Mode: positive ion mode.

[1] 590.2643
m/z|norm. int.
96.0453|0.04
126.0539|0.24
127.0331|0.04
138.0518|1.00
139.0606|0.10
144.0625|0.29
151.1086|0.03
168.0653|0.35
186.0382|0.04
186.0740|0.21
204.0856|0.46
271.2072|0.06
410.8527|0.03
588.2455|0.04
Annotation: Ion formula C27H44NO11S+; adduct and structure open. Class: Steroids and steroid derivatives. Retention 3.4 min.
Assigned peaks: m/z 96.0453 C5H6NO+ | m/z 126.0539 C6H8NO2+ | m/z 139.0606 C4H11O5+ | m/z 168.0653 C8H10NO3+ | m/z 186.0740 C8H12NO4+ | m/z 204.0856 C8H14NO5+

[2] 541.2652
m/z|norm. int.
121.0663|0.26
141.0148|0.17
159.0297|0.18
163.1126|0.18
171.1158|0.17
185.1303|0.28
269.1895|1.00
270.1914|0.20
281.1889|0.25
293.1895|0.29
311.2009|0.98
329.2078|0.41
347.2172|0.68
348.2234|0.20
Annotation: Ion C27H41O11+, likely [M+H]+ of C27H40O11; structure open. Class: Steroids and steroid derivatives. Retention 3.7 min.
Assigned peaks: m/z 159.0297 C6H7O5+ | m/z 163.1126 C11H15O+ | m/z 171.1158 C13H15+ | m/z 269.1895 C19H25O+ | m/z 281.1889 C20H25O+ | m/z 293.1895 C21H25O+ | m/z 311.2009 C21H27O2+ | m/z 329.2078 C21H29O3+

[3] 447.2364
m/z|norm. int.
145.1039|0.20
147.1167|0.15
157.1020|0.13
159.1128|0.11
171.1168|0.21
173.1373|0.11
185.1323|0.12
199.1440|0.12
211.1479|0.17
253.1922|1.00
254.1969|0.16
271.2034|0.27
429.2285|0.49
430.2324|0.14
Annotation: Ion formula C25H35O7+; adduct and structure open. Class: Steroids and steroid derivatives. Retention 4.0 min.
Assigned peaks: m/z 147.1167 C11H15+ | m/z 157.1020 C12H13+ | m/z 171.1168 C13H15+ | m/z 185.1323 C14H17+ | m/z 211.1479 C16H19+ | m/z 253.1922 C19H25+ | m/z 271.2034 C19H27O+ | m/z 429.2285 C25H33O6+ loss of H2O

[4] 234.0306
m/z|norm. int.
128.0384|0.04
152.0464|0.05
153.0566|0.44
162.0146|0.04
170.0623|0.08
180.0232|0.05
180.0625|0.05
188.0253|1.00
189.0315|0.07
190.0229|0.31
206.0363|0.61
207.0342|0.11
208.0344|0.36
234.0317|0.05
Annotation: Ion C12H9ClNO2+, likely [M+H]+ of C12H8ClNO2; structure open. Retention 4.1 min.
Possible structures for C12H8ClNO2 [M+H]+ (probability): 6-(2-chlorophenyl)pyridine-2-carboxylic acid, O=C(O)c1cccc(-c2ccccc2Cl)n1: 0.06 | 5-chloro-6-phenylpyridine-2-carboxylic acid, O=C(O)c1ccc(Cl)c(-c2ccccc2)n1: 0.06 | none of these: 0.88
Assigned peaks: m/z 188.0253 C11H7ClN+ loss of CH2O2 | m/z 206.0363 C11H9ClNO+ loss of CO | m/z 234.0317 C12H9ClNO2+ precursor

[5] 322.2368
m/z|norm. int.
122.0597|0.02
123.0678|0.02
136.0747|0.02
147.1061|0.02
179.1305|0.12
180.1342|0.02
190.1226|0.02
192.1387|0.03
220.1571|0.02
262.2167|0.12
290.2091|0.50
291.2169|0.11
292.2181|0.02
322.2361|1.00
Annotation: Ion C19H32NO3+, likely [M+H]+ of C19H31NO3; structure open. Retention 4.5 min.
Possible structures for C19H31NO3 [M+H]+ (probability): methyl 12-(5-hydroxy-6-methyl-2-pyridinyl)dodecanoate, COC(=O)CCCCCCCCCCCc1ccc(O)c(C)n1: 0.27 | none of these: 0.73
Assigned peaks: m/z 122.0597 C7H8NO+ | m/z 136.0747 C8H10NO+ | m/z 192.1387 C12H18NO+ | m/z 262.2167 C17H28NO+ loss of C2H4O2 | m/z 290.2091 C18H28NO2+ loss of CH4O | m/z 322.2361 C19H32NO3+ precursor

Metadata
Source given for the study: animalia
MS platform: maXis
Preparation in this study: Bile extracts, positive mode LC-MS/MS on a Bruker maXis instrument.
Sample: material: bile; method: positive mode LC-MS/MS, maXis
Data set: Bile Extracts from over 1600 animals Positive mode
